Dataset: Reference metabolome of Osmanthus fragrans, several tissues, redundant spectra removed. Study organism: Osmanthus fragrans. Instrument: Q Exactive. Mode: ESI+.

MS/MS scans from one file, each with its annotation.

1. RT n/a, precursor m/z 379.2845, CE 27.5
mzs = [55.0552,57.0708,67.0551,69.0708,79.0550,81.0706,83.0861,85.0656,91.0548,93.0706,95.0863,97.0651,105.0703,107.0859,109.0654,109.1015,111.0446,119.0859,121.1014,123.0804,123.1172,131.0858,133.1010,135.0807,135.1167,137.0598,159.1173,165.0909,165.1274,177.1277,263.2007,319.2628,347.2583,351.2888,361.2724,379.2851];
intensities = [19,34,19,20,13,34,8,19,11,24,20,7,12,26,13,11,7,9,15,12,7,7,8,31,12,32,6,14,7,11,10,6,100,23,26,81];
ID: Ion formula C23H39O4+; adduct and structure open. Confidence 0.99.
Fragment ions: 379.2851: precursor | 347.2583: C22H35O3+ (CH4O lost) | 263.2007: C17H27O2+ | 177.1277: C12H17O+ | 165.1274: C11H17O+ | 165.0909: C10H13O2+ | 159.1173: C12H15+ | 137.0598: C8H9O2+ | 135.1167: C10H15+ | 135.0807: C9H11O+ | 133.1010: C10H13+ | 131.0858: C10H11+ | 123.1172: C9H15+ | 123.0804: C8H11O+ | 121.1014: C9H13+ | 119.0859: C9H11+ | 111.0446: C6H7O2+ | 109.1015: C8H13+ | 109.0654: C7H9O+ | 107.0859: C8H11+ | 105.0703: C8H9+ | 97.0651: C6H9O+ | 95.0863: C7H11+ | 93.0706: C7H9+ | 91.0548: C7H7+ | 85.0656: C5H9O+ | 83.0861: C6H11+ | 81.0706: C6H9+ | 79.0550: C6H7+ | 69.0708: C5H9+ | 67.0551: C5H7+ | 57.0708: C4H9+ | 55.0552: C4H7+

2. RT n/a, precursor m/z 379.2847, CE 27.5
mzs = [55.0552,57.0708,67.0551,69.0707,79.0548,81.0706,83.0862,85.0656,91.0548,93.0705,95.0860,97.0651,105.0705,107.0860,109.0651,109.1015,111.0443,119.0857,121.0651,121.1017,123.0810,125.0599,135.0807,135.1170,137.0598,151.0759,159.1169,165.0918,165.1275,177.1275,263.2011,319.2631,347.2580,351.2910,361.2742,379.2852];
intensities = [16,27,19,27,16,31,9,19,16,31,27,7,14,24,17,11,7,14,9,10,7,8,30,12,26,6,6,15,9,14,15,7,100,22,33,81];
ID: Ion formula C23H39O4+; adduct and structure open. Confidence 0.99.
Fragment ions: 379.2852: precursor | 361.2742: C23H37O3+ (H2O lost) | 351.2910: C22H39O3+ (CO lost) | 347.2580: C22H35O3+ (CH4O lost) | 319.2631: C21H35O2+ (C2H4O2 lost) | 263.2011: C17H27O2+ | 177.1275: C12H17O+ | 165.1275: C11H17O+ | 165.0918: C10H13O2+ | 159.1169: C12H15+ | 151.0759: C9H11O2+ | 137.0598: C8H9O2+ | 135.1170: C10H15+ | 135.0807: C9H11O+ | 125.0599: C7H9O2+ | 123.0810: C8H11O+ | 121.1017: C9H13+ | 121.0651: C8H9O+ | 119.0857: C9H11+ | 111.0443: C6H7O2+ | 109.1015: C8H13+ | 109.0651: C7H9O+ | 107.0860: C8H11+ | 105.0705: C8H9+ | 97.0651: C6H9O+ | 95.0860: C7H11+ | 93.0705: C7H9+ | 91.0548: C7H7+ | 85.0656: C5H9O+ | 83.0862: C6H11+ | 81.0706: C6H9+ | 79.0548: C6H7+ | 69.0707: C5H9+ | 67.0551: C5H7+ | 57.0708: C4H9+ | 55.0552: C4H7+

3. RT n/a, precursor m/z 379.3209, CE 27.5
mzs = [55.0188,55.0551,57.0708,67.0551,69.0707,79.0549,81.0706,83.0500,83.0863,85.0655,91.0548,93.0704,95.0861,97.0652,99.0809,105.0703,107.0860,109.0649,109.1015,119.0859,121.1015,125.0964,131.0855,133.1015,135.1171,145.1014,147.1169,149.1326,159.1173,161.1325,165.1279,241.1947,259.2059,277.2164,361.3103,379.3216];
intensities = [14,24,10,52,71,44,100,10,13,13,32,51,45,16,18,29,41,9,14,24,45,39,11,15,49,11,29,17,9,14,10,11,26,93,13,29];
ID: Ion formula C24H43O3+; adduct and structure open. Confidence 0.99.
Fragment ions: 379.3216: precursor | 361.3103: C24H41O2+ (H2O lost) | 277.2164: C18H29O2+ | 165.1279: C11H17O+ | 161.1325: C12H17+ | 159.1173: C12H15+ | 149.1326: C11H17+ | 147.1169: C11H15+ | 145.1014: C11H13+ | 135.1171: C10H15+ | 133.1015: C10H13+ | 131.0855: C10H11+ | 125.0964: C8H13O+ | 121.1015: C9H13+ | 119.0859: C9H11+ | 109.1015: C8H13+ | 109.0649: C7H9O+ | 107.0860: C8H11+ | 105.0703: C8H9+ | 99.0809: C6H11O+ | 97.0652: C6H9O+ | 95.0861: C7H11+ | 93.0704: C7H9+ | 91.0548: C7H7+ | 85.0655: C5H9O+ | 83.0863: C6H11+ | 83.0500: C5H7O+ | 81.0706: C6H9+ | 79.0549: C6H7+ | 69.0707: C5H9+ | 67.0551: C5H7+ | 57.0708: C4H9+ | 55.0551: C4H7+ | 55.0188: C3H3O+

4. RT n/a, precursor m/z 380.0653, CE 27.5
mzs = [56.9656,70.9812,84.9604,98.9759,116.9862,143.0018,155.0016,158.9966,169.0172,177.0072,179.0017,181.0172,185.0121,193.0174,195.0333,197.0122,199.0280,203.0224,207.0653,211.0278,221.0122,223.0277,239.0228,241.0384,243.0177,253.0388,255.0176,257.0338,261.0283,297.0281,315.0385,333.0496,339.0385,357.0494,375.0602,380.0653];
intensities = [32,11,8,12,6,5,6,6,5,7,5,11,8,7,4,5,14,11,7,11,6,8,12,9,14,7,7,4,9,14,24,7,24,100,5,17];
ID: Unknown.

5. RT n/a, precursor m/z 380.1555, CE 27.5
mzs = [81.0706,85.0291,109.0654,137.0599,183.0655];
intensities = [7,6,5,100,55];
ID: Likely formula C15H22O10 ([M+NH4]+, ion C15H26NO10+). Confidence 0.99.
Candidates for C15H22O10 [M+NH4]+, with the chance of each: 7% Antirrhinoside, CC12OC1C(O)C1(O)C=COC(OC3OC(CO)C(O)C(O)C3O)C12 | 5% catalpol, OCC1OC(OC2OC=CC3C(O)C4OC4(CO)C23)C(O)C(O)C1O | 88% none of these
Fragment ions: 183.0655: C9H11O4+ | 137.0599: C8H9O2+ | 109.0654: C7H9O+ | 85.0291: C4H5O2+ | 81.0706: C6H9+

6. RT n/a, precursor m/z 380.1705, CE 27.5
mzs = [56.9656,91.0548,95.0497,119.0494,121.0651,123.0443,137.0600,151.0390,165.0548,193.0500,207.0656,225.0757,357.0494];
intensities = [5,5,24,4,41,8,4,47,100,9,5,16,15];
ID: Likely formula C19H22O7 ([M+NH4]+, ion C19H26NO7+). Confidence 0.99.
Candidates for C19H22O7 [M+NH4]+, with the chance of each: 35% Ligstroside-aglycone, CC=C1C(O)OC=C(C(=O)OC)C1CC(=O)OCCc1ccc(O)cc1 | 7% C=CC1C(O)OC=C(C(=O)OC)C1CC(=O)Oc1ccc(CCO)cc1 | 5% COC(=O)CC1C(C(=O)OCCc2ccc(O)cc2)=COC(C)C1C=O | 4% COC(=O)C1=COC(C)C(C=O)C1CC(=O)OCCc1ccc(O)cc1 | 49% none of these
Fragment ions: 225.0757: C11H13O5+ | 207.0656: C11H11O4+ | 193.0500: C10H9O4+ | 165.0548: C9H9O3+ | 151.0390: C8H7O3+ | 137.0600: C8H9O2+ | 123.0443: C7H7O2+ | 121.0651: C8H9O+ | 119.0494: C8H7O+ | 95.0497: C6H7O+ | 91.0548: C7H7+

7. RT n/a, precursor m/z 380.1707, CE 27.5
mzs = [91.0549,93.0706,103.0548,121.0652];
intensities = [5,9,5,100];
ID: Ion formula C19H26NO7+; adduct and structure open. Confidence 0.99.
Fragment ions: 121.0652: C8H9O+ | 103.0548: C8H7+ | 93.0706: C7H9+ | 91.0549: C7H7+

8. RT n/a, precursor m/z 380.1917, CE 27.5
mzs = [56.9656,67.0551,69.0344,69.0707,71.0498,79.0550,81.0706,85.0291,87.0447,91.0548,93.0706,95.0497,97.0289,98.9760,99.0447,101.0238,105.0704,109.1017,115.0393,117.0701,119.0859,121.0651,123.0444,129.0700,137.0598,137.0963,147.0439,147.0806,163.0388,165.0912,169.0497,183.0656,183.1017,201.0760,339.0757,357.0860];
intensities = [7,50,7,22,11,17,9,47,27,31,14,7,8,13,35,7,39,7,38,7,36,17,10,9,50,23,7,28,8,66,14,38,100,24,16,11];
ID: Likely formula C16H26O9 ([M+NH4]+, ion C16H30NO9+). Confidence 0.99.
Candidates for C16H26O9 [M+NH4]+, with the chance of each: 22% CC1=C(COC2OC(CO)C(O)C(O)C2O)C(C(CO)C(=O)O)CC1 | 78% none of these
Fragment ions: 201.0760: C9H13O5+ | 183.1017: C10H15O3+ | 183.0656: C9H11O4+ | 169.0497: C8H9O4+ | 165.0912: C10H13O2+ | 163.0388: C9H7O3+ | 147.0806: C10H11O+ | 147.0439: C9H7O2+ | 137.0963: C9H13O+ | 137.0598: C8H9O2+ | 129.0700: C10H9+ | 123.0444: C7H7O2+ | 121.0651: C8H9O+ | 119.0859: C9H11+ | 117.0701: C9H9+ | 115.0393: C5H7O3+ | 109.1017: C8H13+ | 105.0704: C8H9+ | 101.0238: C4H5O3+ | 99.0447: C5H7O2+ | 97.0289: C5H5O2+ | 95.0497: C6H7O+ | 93.0706: C7H9+ | 91.0548: C7H7+ | 87.0447: C4H7O2+ | 85.0291: C4H5O2+ | 81.0706: C6H9+ | 79.0550: C6H7+ | 71.0498: C4H7O+ | 69.0707: C5H9+ | 69.0344: C4H5O+ | 67.0551: C5H7+

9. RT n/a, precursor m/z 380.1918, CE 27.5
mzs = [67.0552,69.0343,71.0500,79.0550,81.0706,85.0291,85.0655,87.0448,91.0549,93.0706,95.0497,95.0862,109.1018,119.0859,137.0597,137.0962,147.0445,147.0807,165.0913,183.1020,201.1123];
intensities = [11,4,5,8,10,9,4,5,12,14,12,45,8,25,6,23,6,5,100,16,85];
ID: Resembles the [M+NH4]+ spectrum of Deoxyloganic acid (Not validated) (CC1CCC2C(C(=O)O)=COC(OC3OC(CO)C(O)C(O)C3O)C12, m/z 378.1759); the precursor differs by +H2. Ion C16H30NO9+, neutral C16H26O9. The scaffold is a hypothesis.
Fragment ions: 201.1123: C10H17O4+ | 183.1020: C10H15O3+ | 165.0913: C10H13O2+ | 137.0962: C9H13O+ | 119.0859: C9H11+ | 109.1018: C8H13+ | 95.0862: C7H11+ | 95.0497: C6H7O+ | 93.0706: C7H9+ | 91.0549: C7H7+ | 85.0291: C4H5O2+ | 81.0706: C6H9+ | 79.0550: C6H7+ | 67.0552: C5H7+

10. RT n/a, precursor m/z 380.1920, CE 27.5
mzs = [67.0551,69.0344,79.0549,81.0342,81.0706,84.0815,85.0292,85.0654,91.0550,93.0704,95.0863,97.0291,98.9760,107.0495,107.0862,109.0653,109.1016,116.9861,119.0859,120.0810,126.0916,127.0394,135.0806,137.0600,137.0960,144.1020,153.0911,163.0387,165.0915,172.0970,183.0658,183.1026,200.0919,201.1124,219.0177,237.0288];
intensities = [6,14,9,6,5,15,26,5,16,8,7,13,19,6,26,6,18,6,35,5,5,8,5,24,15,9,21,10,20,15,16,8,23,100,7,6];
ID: Ion formula C16H30NO9+; adduct and structure open. Class: Prenol lipids. Confidence 1.00.
Fragment ions: 201.1124: C10H17O4+ | 200.0919: C9H14NO4+ | 183.1026: C10H15O3+ | 183.0658: C9H11O4+ | 172.0970: C8H14NO3+ | 165.0915: C10H13O2+ | 163.0387: C9H7O3+ | 153.0911: C9H13O2+ | 137.0960: C9H13O+ | 137.0600: C8H9O2+ | 135.0806: C9H11O+ | 127.0394: C6H7O3+ | 119.0859: C9H11+ | 109.1016: C8H13+ | 109.0653: C7H9O+ | 107.0862: C8H11+ | 107.0495: C7H7O+ | 97.0291: C5H5O2+ | 95.0863: C7H11+ | 93.0704: C7H9+ | 91.0550: C7H7+ | 85.0654: C5H9O+ | 85.0292: C4H5O2+ | 81.0706: C6H9+ | 81.0342: C5H5O+ | 79.0549: C6H7+ | 69.0344: C4H5O+ | 67.0551: C5H7+

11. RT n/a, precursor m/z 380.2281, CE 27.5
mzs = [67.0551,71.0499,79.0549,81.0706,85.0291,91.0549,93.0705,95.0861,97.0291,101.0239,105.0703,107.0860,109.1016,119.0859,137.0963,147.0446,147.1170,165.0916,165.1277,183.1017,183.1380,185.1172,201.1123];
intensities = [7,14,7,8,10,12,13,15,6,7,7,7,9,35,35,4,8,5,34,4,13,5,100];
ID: Likely formula C17H30O8 ([M+NH4]+, ion C17H34NO8+). Confidence 0.96.
Fragment ions: 201.1123: C10H17O4+ | 185.1172: C10H17O3+ | 183.1380: C11H19O2+ | 183.1017: C10H15O3+ | 165.1277: C11H17O+ | 165.0916: C10H13O2+ | 147.1170: C11H15+ | 147.0446: C9H7O2+ | 137.0963: C9H13O+ | 119.0859: C9H11+ | 109.1016: C8H13+ | 107.0860: C8H11+ | 105.0703: C8H9+ | 101.0239: C4H5O3+ | 97.0291: C5H5O2+ | 95.0861: C7H11+ | 93.0705: C7H9+ | 91.0549: C7H7+ | 85.0291: C4H5O2+ | 81.0706: C6H9+ | 79.0549: C6H7+ | 71.0499: C4H7O+ | 67.0551: C5H7+

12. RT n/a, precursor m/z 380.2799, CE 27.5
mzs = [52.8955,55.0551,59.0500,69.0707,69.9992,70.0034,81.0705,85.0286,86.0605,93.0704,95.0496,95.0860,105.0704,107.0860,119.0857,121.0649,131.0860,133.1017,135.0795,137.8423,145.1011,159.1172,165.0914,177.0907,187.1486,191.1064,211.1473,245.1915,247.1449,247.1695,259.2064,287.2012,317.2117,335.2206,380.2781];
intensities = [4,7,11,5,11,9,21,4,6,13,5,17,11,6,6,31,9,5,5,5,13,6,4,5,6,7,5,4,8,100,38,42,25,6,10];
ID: Ion formula C22H38NO4+; adduct and structure open. Confidence 0.98.
Fragment ions: 380.2781: precursor | 317.2117: C20H29O3+ (C2H9NO lost) | 287.2012: C19H27O2+ (C3H11NO2 lost) | 259.2064: C18H27O+ | 247.1695: C16H23O2+ | 245.1915: C17H25O+ | 191.1064: C12H15O2+ | 187.1486: C14H19+ | 177.0907: C11H13O2+ | 165.0914: C10H13O2+ | 159.1172: C12H15+ | 145.1011: C11H13+ | 133.1017: C10H13+ | 131.0860: C10H11+ | 121.0649: C8H9O+ | 119.0857: C9H11+ | 107.0860: C8H11+ | 105.0704: C8H9+ | 95.0860: C7H11+ | 95.0496: C6H7O+ | 93.0704: C7H9+ | 85.0286: C4H5O2+ | 81.0705: C6H9+ | 69.0707: C5H9+ | 59.0500: C3H7O+ | 55.0551: C4H7+

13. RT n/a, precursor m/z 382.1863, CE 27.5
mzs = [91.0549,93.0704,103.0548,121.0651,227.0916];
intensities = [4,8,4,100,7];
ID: Ion formula C19H28NO7+; adduct and structure open. Class: Phenols. Confidence 1.00.
Fragment ions: 227.0916: C11H15O5+ | 121.0651: C8H9O+ | 103.0548: C8H7+ | 93.0704: C7H9+ | 91.0549: C7H7+

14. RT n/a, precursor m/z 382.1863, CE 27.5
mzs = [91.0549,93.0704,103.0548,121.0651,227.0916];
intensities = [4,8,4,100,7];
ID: Ion formula C19H28NO7+; adduct and structure open. Confidence 1.00.
Fragment ions: 227.0916: C11H15O5+ | 121.0651: C8H9O+ | 103.0548: C8H7+ | 93.0704: C7H9+ | 91.0549: C7H7+

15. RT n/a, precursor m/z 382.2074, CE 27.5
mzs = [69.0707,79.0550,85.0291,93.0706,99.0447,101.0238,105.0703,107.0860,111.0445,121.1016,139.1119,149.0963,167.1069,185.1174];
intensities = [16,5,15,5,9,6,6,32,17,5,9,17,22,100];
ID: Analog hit: 2-(hydroxymethyl)-6-(6-hydroxy-6-methyl-3-propan-2-ylcyclohex-3-en-1-yl)oxyoxane-3,4,5-triol | CC(C)C1=CCC(C)(O)C(OC2OC(CO)C(O)C(O)C2O)C1 | [M+NH4]+ | delta +31.9898 | +O2. Likely C16H28O9, observed as [M+NH4]+. Treat the relationship as a lead only.
Fragment ions: 185.1174: C10H17O3+ | 167.1069: C10H15O2+ | 111.0445: C6H7O2+ | 107.0860: C8H11+ | 105.0703: C8H9+ | 101.0238: C4H5O3+ | 99.0447: C5H7O2+ | 93.0706: C7H9+ | 85.0291: C4H5O2+ | 79.0550: C6H7+ | 69.0707: C5H9+

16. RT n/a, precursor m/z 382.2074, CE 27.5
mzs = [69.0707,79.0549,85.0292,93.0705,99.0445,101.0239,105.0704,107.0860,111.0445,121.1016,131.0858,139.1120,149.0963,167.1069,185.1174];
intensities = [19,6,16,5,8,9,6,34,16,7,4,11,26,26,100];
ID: Likely formula C16H28O9 ([M+NH4]+, ion C16H32NO9+). Confidence 0.99.
Fragment ions: 185.1174: C10H17O3+ | 167.1069: C10H15O2+ | 149.0963: C10H13O+ | 139.1120: C9H15O+ | 131.0858: C10H11+ | 121.1016: C9H13+ | 111.0445: C6H7O2+ | 107.0860: C8H11+ | 105.0704: C8H9+ | 101.0239: C4H5O3+ | 99.0445: C5H7O2+ | 93.0705: C7H9+ | 85.0292: C4H5O2+ | 79.0549: C6H7+ | 69.0707: C5H9+

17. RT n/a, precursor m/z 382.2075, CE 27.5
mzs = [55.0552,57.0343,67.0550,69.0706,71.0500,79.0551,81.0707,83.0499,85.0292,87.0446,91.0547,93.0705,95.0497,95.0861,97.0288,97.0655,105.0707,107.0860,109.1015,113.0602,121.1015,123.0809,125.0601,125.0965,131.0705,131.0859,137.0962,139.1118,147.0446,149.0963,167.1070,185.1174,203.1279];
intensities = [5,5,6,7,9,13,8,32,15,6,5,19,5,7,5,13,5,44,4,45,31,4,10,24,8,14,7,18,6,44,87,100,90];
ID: Likely formula C16H28O9 ([M+NH4]+, ion C16H32NO9+). Confidence 0.97.
Fragment ions: 203.1279: C10H19O4+ | 185.1174: C10H17O3+ | 167.1070: C10H15O2+ | 149.0963: C10H13O+ | 147.0446: C9H7O2+ | 139.1118: C9H15O+ | 137.0962: C9H13O+ | 131.0859: C10H11+ | 131.0705: C6H11O3+ | 125.0965: C8H13O+ | 125.0601: C7H9O2+ | 123.0809: C8H11O+ | 121.1015: C9H13+ | 113.0602: C6H9O2+ | 109.1015: C8H13+ | 107.0860: C8H11+ | 105.0707: C8H9+ | 97.0655: C6H9O+ | 97.0288: C5H5O2+ | 95.0861: C7H11+ | 95.0497: C6H7O+ | 93.0705: C7H9+ | 91.0547: C7H7+ | 87.0446: C4H7O2+ | 85.0292: C4H5O2+ | 83.0499: C5H7O+ | 81.0707: C6H9+ | 79.0551: C6H7+ | 71.0500: C4H7O+ | 69.0706: C5H9+ | 67.0550: C5H7+ | 57.0343: C3H5O+ | 55.0552: C4H7+

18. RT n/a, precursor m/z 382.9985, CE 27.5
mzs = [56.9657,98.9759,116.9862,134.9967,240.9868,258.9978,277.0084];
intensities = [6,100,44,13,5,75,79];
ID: Unassigned.
